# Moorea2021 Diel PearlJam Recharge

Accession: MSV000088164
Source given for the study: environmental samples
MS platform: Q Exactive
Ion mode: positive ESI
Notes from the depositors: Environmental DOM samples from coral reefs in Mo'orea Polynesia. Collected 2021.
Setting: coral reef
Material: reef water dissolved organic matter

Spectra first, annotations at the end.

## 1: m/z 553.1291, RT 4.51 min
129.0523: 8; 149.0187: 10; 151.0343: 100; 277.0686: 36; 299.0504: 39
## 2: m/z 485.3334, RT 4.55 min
100.1122: 29 [C6H14N+]; 111.0443: 7 [C6H7O2+]; 114.0915: 82 [C6H12NO+]; 128.0707: 10 [C6H10NO2+]; 140.0707: 5 [C7H10NO2+]; 182.1542: 19 [C11H20NO+]; 209.1649: 19 [C12H21N2O+]; 210.1492: 100 [C12H20NO2+]; 227.1756: 15 [C12H23N2O2+]; 228.1594: 13 [C12H22NO3+]; 242.1386: 6 [C12H20NO4+]; 244.2023: 20 [C12H26N3O2+]; 336.2285: 9 [C18H30N3O3+]; 337.2125: 30 [C18H29N2O4+]; 341.2433: 10 [C18H33N2O4+]; 354.2396: 15 [C18H32N3O4+]; 355.2226: 10 [C18H31N2O5+]; 358.2709: 14 [C18H36N3O4+]; 467.3216: 14 [C24H43N4O5+ (loss of H2O)]; 468.3060: 18 [C24H42N3O6+ (loss of NH3)]; 485.3337: 49 [C24H45N4O6+ precursor]
## 3: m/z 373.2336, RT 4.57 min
100.1122: 16 [C6H14N+]; 111.0442: 8 [C6H7O2+]; 114.0915: 19 [C6H12NO+]; 128.0707: 12 [C6H10NO2+]; 140.0707: 5 [C7H10NO2+]; 182.1541: 29 [C11H20NO+]; 210.1490: 100 [C12H20NO2+]; 227.1756: 7 [C12H23N2O2+]; 228.1597: 26 [C12H22NO3+]; 245.1861: 5 [C12H25N2O3+]; 337.2124: 36 [C18H29N2O4+ (loss of 2 H2O)]; 355.2230: 27 [C18H31N2O5+ (loss of H2O)]; 373.2335: 12 [C18H33N2O6+ precursor]
## 4: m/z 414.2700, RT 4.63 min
87.0442: 15 [C4H7O2+]; 89.0599: 58 [C4H9O2+]; 99.0441: 10 [C5H7O2+]; 99.0805: 5 [C6H11O+]; 103.0391: 10 [C4H7O3+]; 115.0755: 100 [C6H11O2+]; 133.0860: 38 [C6H13O3+]; 159.1015: 10 [C8H15O3+]; 177.1122: 10 [C8H17O4+]; 315.1231: 8; 315.1597: 5; 333.1342: 11; 333.1704: 5; 351.1439: 7; 361.1288: 8; 369.2129: 5 [C16H33O9+ (loss of C2H7N)]; 369.2864: 17; 379.1392: 13; 397.1536: 6; 414.2698: 12 [C18H40NO9+ precursor]
## 5: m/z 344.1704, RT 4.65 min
89.0598: 10 [C4H9O2+]; 149.0235: 100 [C8H5O3+]; 193.0497: 53; 237.0757: 7; 263.1278: 4 [C15H19O4+ (loss of CH7NO3)]; 281.1023: 24 [C14H17O6+ (loss of C2H9NO)]; 309.1343: 6 [C16H21O6+ (loss of H2O + NH3)]
## 6: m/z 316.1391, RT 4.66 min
89.0598: 9 [C4H9O2+]; 149.0235: 100 [C8H5O3+]; 193.0497: 35; 281.1023: 12 [C14H17O6+ (loss of H2O + NH3)]
## 7: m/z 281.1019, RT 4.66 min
75.1002: 5; 89.0599: 23 [C4H9O2+]; 121.1018: 4 [C9H13+]; 133.0862: 7 [C6H13O3+]; 149.0235: 33 [C8H5O3+]; 161.0970: 4 [C11H13O+]; 175.1115: 5 [C12H15O+]; 189.1281: 4; 193.0497: 100 [C10H9O4+ (loss of C4H8O2)]; 217.1222: 6; 263.1286: 5; 281.1017: 38 [C14H17O6+ precursor]
## 8: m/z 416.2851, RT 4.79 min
81.0701: 24 [C6H9+]; 83.0858: 5 [C6H11+]; 87.0442: 21 [C4H7O2+]; 89.0599: 97 [C4H9O2+]; 99.0806: 45 [C6H11O+]; 107.0704: 5 [C4H11O3+]; 117.0912: 13 [C6H13O2+]; 133.0861: 100 [C6H13O3+]; 143.1068: 46 [C8H15O2+]; 151.0969: 12 [C6H15O4+]; 177.1124: 8 [C8H17O4+]; 187.1329: 16 [C10H19O3+]; 231.1595: 10; 249.1699: 10; 293.1968: 8; 335.1495: 6; 337.2242: 4 [C16H33O7+ (loss of C2H9NO2)]; 363.1451: 7; 381.1170: 4; 381.1580: 7; 381.2493: 4 [C18H37O8+ (loss of H2O + NH3)]; 399.2594: 47 [C18H39O9+ (loss of NH3)]
## 9: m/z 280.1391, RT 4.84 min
101.0598: 5 [C5H9O2+]; 103.0390: 6 [C4H7O3+]; 111.0442: 7 [C6H7O2+]; 117.0547: 100 [C5H9O3+]; 135.0653: 24 [C5H11O4+]; 173.0809: 5 [C8H13O4+]; 227.0916: 6 [C11H15O5+ (loss of 2 H2O + NH3)]; 239.0893: 20; 263.1126: 5 [C11H19O7+ (loss of NH3)]
## 10: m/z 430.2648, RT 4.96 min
81.0701: 11 [C6H9+]; 87.0441: 12 [C4H7O2+]; 89.0599: 100 [C4H9O2+]; 99.0441: 11 [C5H7O2+]; 99.0803: 30 [C6H11O+]; 103.0391: 36 [C4H7O3+]; 103.0753: 17 [C5H11O2+]; 117.0910: 10 [C6H13O2+]; 133.0860: 61 [C6H13O3+]; 143.1067: 23 [C8H15O2+]; 147.1015: 18 [C7H15O3+]; 229.1224: 10 [C15H17O2+]; 275.1293: 10; 285.1121: 10; 313.1437: 16; 331.1167: 17; 331.1546: 20; 349.1276: 21; 349.1649: 15; 359.1499: 15; 367.1393: 12; 367.1773: 11; 377.1224: 15; 377.1598: 15; 395.1300: 37; 395.1725: 18; 413.1411: 13; 413.2808: 11
## 11: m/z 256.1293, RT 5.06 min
175.0504: 80 [C9H7N2O2+ (loss of C2H11NO2)]; 207.0766: 100 [C10H11N2O3+ (loss of CH7NO)]; 239.1029: 35 [C11H15N2O4+ (loss of NH3)]
## 12: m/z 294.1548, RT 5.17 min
87.0442: 100 [C4H7O2+]; 111.0442: 6 [C6H7O2+]; 149.0810: 10 [C6H13O4+]; 155.0704: 13 [C8H11O3+]; 173.0810: 58 [C8H13O4+]; 217.1073: 10 [C10H17O5+ (loss of C2H7NO2)]
## 13: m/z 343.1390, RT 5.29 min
149.0235: 30 [C8H5O3+]; 193.0497: 27 [C10H9O4+]; 237.0758: 6 [C12H13O5+]; 255.0865: 38 [C12H15O6+ (loss of C4H8O2)]; 281.1022: 100 [C14H17O6+ (loss of C2H6O2)]
## 14: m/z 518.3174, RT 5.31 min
81.0702: 15 [C6H9+]; 83.0858: 4 [C6H11+]; 87.0443: 22 [C4H7O2+]; 89.0599: 100 [C4H9O2+]; 99.0806: 34 [C6H11O+]; 103.0391: 64 [C4H7O3+]; 103.0757: 6 [C5H11O2+]; 107.0704: 5 [C4H11O3+]; 117.0911: 5 [C6H13O2+]; 131.0703: 7 [C6H11O3+]; 133.0860: 83 [C6H13O3+]; 143.1067: 22 [C8H15O2+]; 147.0653: 7 [C6H11O4+]; 151.0970: 5 [C6H15O4+]; 177.1122: 13 [C8H17O4+]; 187.1333: 13 [C10H19O3+]; 191.0913: 4 [C8H15O5+]; 195.1228: 6 [C8H19O5+]; 231.1591: 6 [C12H23O4+]; 239.1491: 4 [C10H23O6+]; 245.1381: 4 [C12H21O5+]; 501.2910: 15 [C22H45O12+ (loss of NH3)]
## 15: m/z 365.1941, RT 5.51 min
99.0439: 1 [C5H7O2+]; 263.1246: 1 [C13H20NaO4+]; 289.1416: 1 [C15H22NaO4+ (loss of C3H8O2)]; 303.1935: 1 [C17H28NaO3+ (loss of CH2O3)]; 307.1519: 11 [C15H24NaO5+ (loss of C3H6O)]; 321.1674: 1 [C16H26NaO5+ (loss of C2H4O)]; 329.1745: 1; 347.1836: 11 [C18H28NaO5+ (loss of H2O)]; 365.1941: 100 [C18H30NaO6+ precursor]
## 16: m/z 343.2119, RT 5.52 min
93.0701: 29 [C7H9+]; 107.0855: 42 [C8H11+]; 121.1013: 31 [C9H13+]; 135.0805: 28 [C9H11O+]; 139.0754: 60 [C8H11O2+]; 149.0962: 62 [C10H13O+]; 159.1170: 42 [C12H15+]; 161.0964: 27 [C11H13O+]; 179.1067: 94 [C11H15O2+]; 187.1119: 33 [C13H15O+]; 195.1380: 46 [C12H19O2+]; 198.1491: 31; 205.1225: 58; 217.1589: 100 [C15H21O+]; 221.1540: 44 [C14H21O2+]; 233.1175: 40; 235.1695: 67 [C15H23O2+]; 241.1435: 29 [C13H21O4+]; 243.1748: 32 [C17H23O+]; 245.1539: 77 [C16H21O2+ (loss of C2H10O4)]; 251.1283: 41; 261.1852: 40 [C17H25O2+ (loss of CH6O4)]; 263.1644: 83 [C16H23O3+ (loss of C2H8O3)]; 271.1695: 42 [C18H23O2+ (loss of H8O4)]; 281.1751: 37 [C16H25O4+ (loss of C2H6O2)]; 289.1801: 88 [C18H25O3+ (loss of 3 H2O)]; 307.1906: 72 [C18H27O4+ (loss of 2 H2O)]; 325.2017: 53 [C18H29O5+ (loss of H2O)]
## 17: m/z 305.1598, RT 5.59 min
83.0494: 9 [C5H7O+]; 89.0599: 6 [C4H9O2+]; 111.0442: 17 [C6H7O2+]; 127.0756: 6 [C7H11O2+]; 129.0548: 7 [C6H9O3+]; 155.0705: 100 [C8H11O3+]; 173.0811: 46 [C8H13O4+]; 217.1074: 21 [C10H17O5+ (loss of C4H8O2)]; 261.1338: 7 [C12H21O6+ (loss of C2H4O)]; 305.1614: 16 [C14H25O7+ precursor]
## 18: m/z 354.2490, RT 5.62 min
87.0443: 100 [C4H7O2+]; 131.0704: 24 [C6H11O3+]; 219.1230: 46; 237.1335: 15 [C10H21O6+]; 337.2225: 4 [C16H33O7+ (loss of NH3)]
## 19: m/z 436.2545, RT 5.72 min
85.0650: 68 [C5H9O+]; 95.0856: 4 [C7H11+]; 107.0856: 14 [C8H11+]; 109.0650: 9 [C7H9O+]; 121.1013: 9 [C9H13+]; 125.0962: 7 [C8H13O+]; 131.0857: 5 [C10H11+]; 139.1118: 5 [C9H15O+]; 149.0963: 16 [C10H13O+]; 167.1069: 100 [C10H15O2+]; 173.0812: 5 [C8H13O4+]; 185.1174: 29 [C10H17O3+]; 217.1074: 17 [C10H17O5+]
## 20: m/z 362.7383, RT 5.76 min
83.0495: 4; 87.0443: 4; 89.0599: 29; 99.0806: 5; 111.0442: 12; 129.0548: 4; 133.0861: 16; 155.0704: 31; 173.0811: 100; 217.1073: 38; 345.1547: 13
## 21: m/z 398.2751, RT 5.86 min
87.0443: 100 [C4H7O2+]; 89.0601: 6 [C4H9O2+]; 99.0439: 4 [C5H7O2+]; 131.0703: 6 [C6H11O3+]; 133.0859: 6 [C6H13O3+]; 175.0968: 41 [C8H15O4+]; 213.1277: 4 [C15H17O+]; 243.1380: 5; 257.1181: 5; 263.1502: 16; 271.1343: 7; 289.1440: 9; 299.1283: 8; 299.1644: 7; 303.1231: 5; 317.1383: 13; 317.1748: 5; 335.1496: 11; 345.1333: 10; 345.1707: 8; 363.1439: 25; 363.1819: 12; 381.1537: 18
## 22: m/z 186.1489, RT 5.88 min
81.0701: 5 [C6H9+]; 91.0543: 23 [C7H7+ (loss of C3H13NO2)]; 93.0700: 23 [C7H9+ (loss of C3H11NO2)]; 95.0856: 73 [C7H11+ (loss of C3H9NO2)]; 100.0757: 5; 109.1013: 80 [C8H13+ (loss of C2H7NO2)]; 112.1121: 5 [C7H14N+ (loss of C3H6O2)]; 119.0856: 53 [C9H11+ (loss of CH9NO2)]; 134.0965: 15; 136.1122: 9 [C9H14N+ (loss of CH6O2)]; 137.0962: 95 [C9H13O+ (loss of CH7NO)]; 154.1227: 34 [C9H16NO+ (loss of CH4O)]; 186.1490: 100 [C10H20NO2+ precursor]

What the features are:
1 (553.1291): Unassigned.
2 (485.3334): C24H45N4O6+; most likely C24H44N4O6 as [M+H]+. No structure assigned.
3 (373.2336): Ion formula C18H33N2O6+; adduct and structure open. Class: Carboxylic acids and derivatives.
4 (414.2700): C18H40NO9+; most likely C18H36O9 as [M+NH4]+. No structure assigned.
Candidates for C18H36O9 [M+NH4]+, with the chance of each: C=COCCOCCOCCOCCOCCOCCOCCOCCO 27%; other 73%
5 (344.1704): C16H26NO7+; most likely C16H22O7 as [M+NH4]+. No structure assigned.
6 (316.1391): C14H22NO7+; most likely C14H18O7 as [M+NH4]+. No structure assigned. Class: Benzene and substituted derivatives.
Candidates for C14H18O7 [M+NH4]+, with the chance of each: 4-[2-[2-(2-hydroxyethoxy)ethoxy]ethoxycarbonyl]benzoic acid, O=C(O)c1ccc(C(=O)OCCOCCOCCO)cc1 8%; 2-[2-[2-(2-hydroxyethoxy)ethoxy]ethoxycarbonyl]benzoic acid, O=C(O)c1ccccc1C(=O)OCCOCCOCCO 7%; O=C(OCCO)c1ccccc1C(=O)OCCOCCO (in silico) 4%; other 81%
7 (281.1019): Ion formula C14H17O6+; adduct and structure open.
8 (416.2851): C18H42NO9+; most likely C18H38O9 as [M+NH4]+. No structure assigned. Class: Organooxygen compounds.
9 (280.1391): Tentative composition C11H22NO7+.
10 (430.2648): C18H40NO10+; most likely C18H36O10 as [M+NH4]+. No structure assigned.
11 (256.1293): C11H18N3O4+; most likely C11H14N2O4 as [M+NH4]+. No structure assigned. Class: Benzene and substituted derivatives.
Candidates for C11H14N2O4 [M+NH4]+, with the chance of each: Obtucarbamate A, COC(=O)Nc1ccc(C)c(NC(=O)OC)c1 21%; Obtucarbamate B, COC(=O)Nc1cccc(NC(=O)OC)c1C 4%; other 75%
12 (294.1548): C12H24NO7+; most likely C12H20O7 as [M+NH4]+. No structure assigned. Class: Carboxylic acids and derivatives.
Candidates for C12H20O7 [M+NH4]+, with the chance of each: 6-[2-(2-acetyloxyethoxy)ethoxy]-6-oxohexanoic acid, CC(=O)OCCOCCOC(=O)CCCCC(=O)O (in silico) 14%; other 86%
13 (343.1390): C16H23O8+; most likely C16H22O8 as [M+H]+. No structure assigned. Class: Benzene and substituted derivatives.
Candidates for C16H22O8 [M+H]+, with the chance of each: bis[2-(2-hydroxyethoxy)ethyl] benzene-1,3-dicarboxylate, O=C(OCCOCCO)c1cccc(C(=O)OCCOCCO)c1 11%; bis[2-(2-hydroxyethoxy)ethyl] benzene-1,4-dicarboxylate, O=C(OCCOCCO)c1ccc(C(=O)OCCOCCO)cc1 10%; other 79%
14 (518.3174): C22H48NO12+; most likely C22H44O12 as [M+NH4]+. No structure assigned.
15 (365.1941): C18H30NaO6+; most likely C18H30O6 as [M+Na]+. No structure assigned.
Candidates for C18H30O6 [M+Na]+, with the chance of each: 2,3-Dinor-TXB2 (LMFA03030003), CCCCCC(O)C=CC1OC(O)CC(O)C1CC=CCC(=O)O 6%; 2,3-Dinor-6-keto-prostaglandin F1 a, CCCCCC(O)C=CC1C(O)CC(O)C1CC(=O)CCC(=O)O 5%; other 89%
16 (343.2119): C18H31O6+; most likely C18H30O6 as [M+H]+. No structure assigned.
17 (305.1598): Ion formula C14H25O7+; adduct and structure open.
18 (354.2490): C16H36NO7+; most likely C16H32O7 as [M+NH4]+. No structure assigned.
19 (436.2545): C20H38NO9+; most likely C20H34O9 as [M+NH4]+. No structure assigned.
20 (362.7383): No annotation.
21 (398.2751): C18H40NO8+; most likely C18H36O8 as [M+NH4]+. No structure assigned.
22 (186.1489): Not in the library, but it fragments like gabapentin (NCC1(CC(=O)O)CCCCC1) offset by +14.0157 = +CH2. Formula C10H19NO2, [M+H]+. The formula is firmer than the structure.
